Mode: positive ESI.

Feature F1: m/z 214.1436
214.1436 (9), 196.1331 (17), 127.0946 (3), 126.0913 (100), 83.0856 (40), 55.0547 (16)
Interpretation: Composition C11H20NO3+; not identified further. Confidence 1.00. Retention time: 2.7 min.
Assigned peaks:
- 55.0547 = C4H7+ (C7H13NO3 lost)
- 83.0856 = C6H11+ (C5H9NO3 lost)
- 126.0913 = C7H12NO+ (C4H8O2 lost)
- 196.1331 = C11H18NO2+ (H2O lost)
- 214.1436 = C11H20NO3+ (precursor)

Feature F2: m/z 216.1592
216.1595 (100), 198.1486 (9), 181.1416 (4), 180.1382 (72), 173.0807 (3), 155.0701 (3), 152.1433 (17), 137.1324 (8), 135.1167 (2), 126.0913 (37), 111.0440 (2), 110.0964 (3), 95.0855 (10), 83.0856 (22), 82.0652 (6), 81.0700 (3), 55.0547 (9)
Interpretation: Composition C11H22NO3+; not identified further. Confidence 1.00. Retention time: 2.6 min.
Assigned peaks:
- 55.0547 = C4H7+ (C7H15NO3 lost)
- 81.0700 = C6H9+ (C5H13NO3 lost)
- 82.0652 = C5H8N+ (C6H14O3 lost)
- 83.0856 = C6H11+ (C5H11NO3 lost)
- 95.0855 = C7H11+ (C4H11NO3 lost)
- 110.0964 = C7H12N+ (C4H10O3 lost)
- 126.0913 = C7H12NO+ (C4H10O2 lost)
- 137.1324 = C10H17+ (CH5NO3 lost)
- 152.1433 = C10H18N+ (CH2O2 + H2O lost)
- 180.1382 = C11H18NO+ (2 H2O lost)
- 198.1486 = C11H20NO2+ (H2O lost)
- 216.1595 = C11H22NO3+ (precursor)

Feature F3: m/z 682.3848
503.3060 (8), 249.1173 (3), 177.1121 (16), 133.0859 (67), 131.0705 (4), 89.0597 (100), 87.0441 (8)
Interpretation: Likely formula C28H56O17 ([M+NH4]+, ion C28H60NO17+). Confidence 0.94. Retention time: 2.7 min.
Assigned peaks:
- 87.0441 = C4H7O2+
- 89.0597 = C4H9O2+
- 177.1121 = C8H17O4+
- 503.3060 = C22H47O12+ (C6H13NO5 lost)
Structure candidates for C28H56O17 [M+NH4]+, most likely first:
- OCCOCCOCCOCCOCCOCCOCCOCCOCCOCCOCCOC1OC(CO)C(O)C(O)C1O (in silico) 16%
- something else 84%

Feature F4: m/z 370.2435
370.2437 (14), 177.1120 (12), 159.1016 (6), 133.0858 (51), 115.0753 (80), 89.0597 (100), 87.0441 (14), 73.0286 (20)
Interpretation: Likely formula C16H32O8 ([M+NH4]+, ion C16H36NO8+). Confidence 0.98. Retention time: 2.8 min.
Assigned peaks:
- 73.0286 = C3H5O2+
- 87.0441 = C4H7O2+
- 89.0597 = C4H9O2+
- 115.0753 = C6H11O2+
- 159.1016 = C8H15O3+
- 177.1120 = C8H17O4+ (C8H19NO4 lost)
- 370.2437 = C16H36NO8+ (precursor)

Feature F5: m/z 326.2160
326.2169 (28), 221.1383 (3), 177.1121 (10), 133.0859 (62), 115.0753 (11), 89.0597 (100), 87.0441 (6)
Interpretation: Likely formula C14H28O7 ([M+NH4]+, ion C14H32NO7+). Confidence 0.93. Retention time: 2.6 min.
Assigned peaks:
- 87.0441 = C4H7O2+
- 89.0597 = C4H9O2+
- 115.0753 = C6H11O2+
- 177.1121 = C8H17O4+ (C6H15NO3 lost)
- 326.2169 = C14H32NO7+ (precursor)
Structure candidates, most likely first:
- 21-Crown-7, C1COCCOCCOCCOCCOCCOCCO1 as [M+NH4]+ 45%
- C=COCCOCCOCCOCCOCCOCCO as [M+NH4]+ 12%
- 2-methyl-1,3,6,9,12,15,18-heptaoxacycloicosane, CC1OCCOCCOCCOCCOCCOCCO1 as [M+NH4]+ 7%
- NCCOCCOCCOCCOCCOCCOCCO as [M+H]+ 3%
- something else 33%

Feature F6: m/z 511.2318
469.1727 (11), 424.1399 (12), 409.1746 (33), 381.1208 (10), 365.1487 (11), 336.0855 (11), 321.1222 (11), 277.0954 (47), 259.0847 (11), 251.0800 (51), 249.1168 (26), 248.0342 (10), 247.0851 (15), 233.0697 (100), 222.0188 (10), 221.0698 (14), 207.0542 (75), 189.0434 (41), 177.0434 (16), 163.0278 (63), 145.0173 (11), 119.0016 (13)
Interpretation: Unknown. Retention time: 2.7 min.

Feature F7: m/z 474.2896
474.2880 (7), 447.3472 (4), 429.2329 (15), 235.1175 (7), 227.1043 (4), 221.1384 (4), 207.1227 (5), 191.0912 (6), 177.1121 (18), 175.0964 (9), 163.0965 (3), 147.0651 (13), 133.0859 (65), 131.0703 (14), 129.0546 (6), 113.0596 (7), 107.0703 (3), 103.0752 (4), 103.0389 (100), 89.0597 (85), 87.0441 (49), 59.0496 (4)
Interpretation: Likely formula C20H40O11 ([M+NH4]+, ion C20H44NO11+). Confidence 0.98. Retention time: 2.6 min.
Assigned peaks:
- 87.0441 = C4H7O2+
- 89.0597 = C4H9O2+
- 103.0389 = C4H7O3+
- 113.0596 = C6H9O2+
- 129.0546 = C6H9O3+
- 131.0703 = C6H11O3+
- 147.0651 = C6H11O4+
- 175.0964 = C8H15O4+
- 177.1121 = C8H17O4+
- 191.0912 = C8H15O5+
- 207.1227 = C9H19O5+
- 235.1175 = C10H19O6+
- 429.2329 = C18H37O11+ (C2H7N lost)
- 474.2880 = C20H44NO11+ (precursor)
Structure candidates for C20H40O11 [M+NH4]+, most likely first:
- CCOC(=O)COCCOCCOCCOCCOCCOCCOCCOCCO (in silico) 19%
- something else 81%

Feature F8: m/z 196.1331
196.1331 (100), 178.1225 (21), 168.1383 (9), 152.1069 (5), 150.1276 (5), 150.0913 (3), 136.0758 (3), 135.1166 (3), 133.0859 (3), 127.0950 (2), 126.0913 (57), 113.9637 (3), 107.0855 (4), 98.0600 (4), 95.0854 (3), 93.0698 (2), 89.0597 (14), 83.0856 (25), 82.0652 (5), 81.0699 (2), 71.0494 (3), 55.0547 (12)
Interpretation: Composition C11H18NO2+; not identified further. Confidence 0.99. Retention time: 2.7 min.
Assigned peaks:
- 55.0547 = C4H7+ (C7H11NO2 lost)
- 71.0494 = C4H7O+ (C7H11NO lost)
- 82.0652 = C5H8N+ (C6H10O2 lost)
- 83.0856 = C6H11+ (C5H7NO2 lost)
- 95.0854 = C7H11+ (C4H7NO2 lost)
- 98.0600 = C5H8NO+ (C6H10O lost)
- 107.0855 = C8H11+ (C3H7NO2 lost)
- 126.0913 = C7H12NO+ (C4H6O lost)
- 135.1166 = C10H15+ (CH3NO2 lost)
- 136.0758 = C8H10NO+ (C3H8O lost)
- 150.0913 = C9H12NO+ (C2H6O lost)
- 150.1276 = C10H16N+ (CH2O2 lost)
- 152.1069 = C9H14NO+ (C2H4O lost)
- 168.1383 = C10H18NO+ (CO lost)
- 178.1225 = C11H16NO+ (H2O lost)
- 196.1331 = C11H18NO2+ (precursor)

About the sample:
Source: Homo sapiens
Mass spectrometer: Q Exactive
Study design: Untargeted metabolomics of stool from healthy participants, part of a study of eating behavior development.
Method: C18 RP-UHPLC, Q Exactive, positive mode
Clinical group: healthy
Material: stool
Extract: ethanol-water (9:1)
Data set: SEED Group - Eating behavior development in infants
